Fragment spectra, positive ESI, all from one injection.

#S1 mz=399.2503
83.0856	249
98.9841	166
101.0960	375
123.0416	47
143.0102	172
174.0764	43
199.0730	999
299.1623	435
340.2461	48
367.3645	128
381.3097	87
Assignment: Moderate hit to Tri(butoxyethyl)phosphate, CCCCOCCOP(=O)(OCCOCCCC)OCCOCCCC; C18H39O7P as [M+H]+. The formula is firmer than the structure. Belongs to Organic acids and derivatives > Organic phosphoric acids and derivatives. RT 10.6 min.
Assigned peaks: m/z 83.0856 C6H11+ | m/z 98.9841 H4O4P+ | m/z 101.0960 C6H13O+ | m/z 143.0102 C2H8O5P+ | m/z 199.0730 C6H16O5P+ | m/z 299.1623 C12H28O6P+

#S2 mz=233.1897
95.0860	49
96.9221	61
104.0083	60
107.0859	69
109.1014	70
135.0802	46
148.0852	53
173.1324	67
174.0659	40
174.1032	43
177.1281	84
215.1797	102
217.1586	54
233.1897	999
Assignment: Ion formula C16H25O+; adduct and structure open. Estimated probability 0.97. RT 10.7 min.
Assigned peaks: m/z 95.0860 C7H11+ | m/z 107.0859 C8H11+ | m/z 109.1014 C8H13+ | m/z 135.0802 C9H11O+ | m/z 173.1324 C13H17+ | m/z 177.1281 C12H17O+ | m/z 215.1797 C16H23+ | m/z 217.1586 C15H21O+ | m/z 233.1897 C16H25O+ precursor
Chance of each structure for C16H24O [M+H]+: 10-ethyl-4-methyl-7-prop-1-en-2-ylspiro[4.5]dec-1-en-3-one, C=C(C)C1CCC(CC)C2(C=CC(=O)C2C)C1 (5%) | C=C(C)C1CCC(=O)C(C)=C2CCC(C)C2C1 (4%) | CC1(C)C2=C(C=O)CCC(C)(C)C23CCC1C3 (4%) | C=CC1=C2CC(C(=C)C)CCC2(C)CC(O)C1 (4%) | not listed (83%)

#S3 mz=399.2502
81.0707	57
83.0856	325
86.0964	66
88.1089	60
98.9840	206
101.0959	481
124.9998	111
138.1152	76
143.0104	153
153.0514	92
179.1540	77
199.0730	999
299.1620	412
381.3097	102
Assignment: C18H39O7P, [M+H]+: Tri(butoxyethyl)phosphate or an isomer (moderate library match). CCCCOCCOP(=O)(OCCOCCCC)OCCOCCCC. Compound class: Organic phosphoric acids and derivatives. RT 10.7 min.
Assigned peaks: m/z 83.0856 C6H11+ | m/z 98.9840 H4O4P+ | m/z 101.0959 C6H13O+ | m/z 124.9998 C2H6O4P+ | m/z 143.0104 C2H8O5P+ | m/z 199.0730 C6H16O5P+ | m/z 299.1620 C12H28O6P+

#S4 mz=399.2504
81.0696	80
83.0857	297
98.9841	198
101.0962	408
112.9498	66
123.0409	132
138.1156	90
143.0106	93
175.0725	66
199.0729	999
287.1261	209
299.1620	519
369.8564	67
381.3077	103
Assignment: Tentative: Tri(butoxyethyl)phosphate (C18H39O7P, [M+H]+), CCCCOCCOP(=O)(OCCOCCCC)OCCOCCCC, or a close isomer. Class: Organic acids and derivatives / Organic phosphoric acids and derivatives. RT 10.8 min.
Assigned peaks: m/z 83.0857 C6H11+ | m/z 98.9841 H4O4P+ | m/z 101.0962 C6H13O+ | m/z 143.0106 C2H8O5P+ | m/z 199.0729 C6H16O5P+ | m/z 299.1620 C12H28O6P+

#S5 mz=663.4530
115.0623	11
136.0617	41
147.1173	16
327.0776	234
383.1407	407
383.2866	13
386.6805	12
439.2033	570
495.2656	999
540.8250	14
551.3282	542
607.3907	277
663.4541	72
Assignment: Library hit: Tris(2,4-di-tert-butylphenyl)phosphate; C42H63O4P; [M+H]+; CC(C)(C)c1ccc(OP(=O)(Oc2ccc(C(C)(C)C)cc2C(C)(C)C)Oc2ccc(C(C)(C)C)cc2C(C)(C)C)c(C(C)(C)C)c1. Belongs to Organic phosphoric acids and derivatives. RT 11.0 min.
Assigned peaks: m/z 383.1407 C22H24O4P+ | m/z 439.2033 C26H32O4P+ | m/z 495.2656 C30H40O4P+ | m/z 551.3282 C34H48O4P+ | m/z 607.3907 C38H56O4P+ | m/z 663.4541 C42H64O4P+ precursor

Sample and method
Source given for the study: environmental samples
Mass spectrometer: Q Exactive
Extract: solid phase extraction (PPL), methanol
Material: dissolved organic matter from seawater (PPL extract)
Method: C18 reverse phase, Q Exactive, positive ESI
Study: Lab ETNP 2017 and 2018
MassIVE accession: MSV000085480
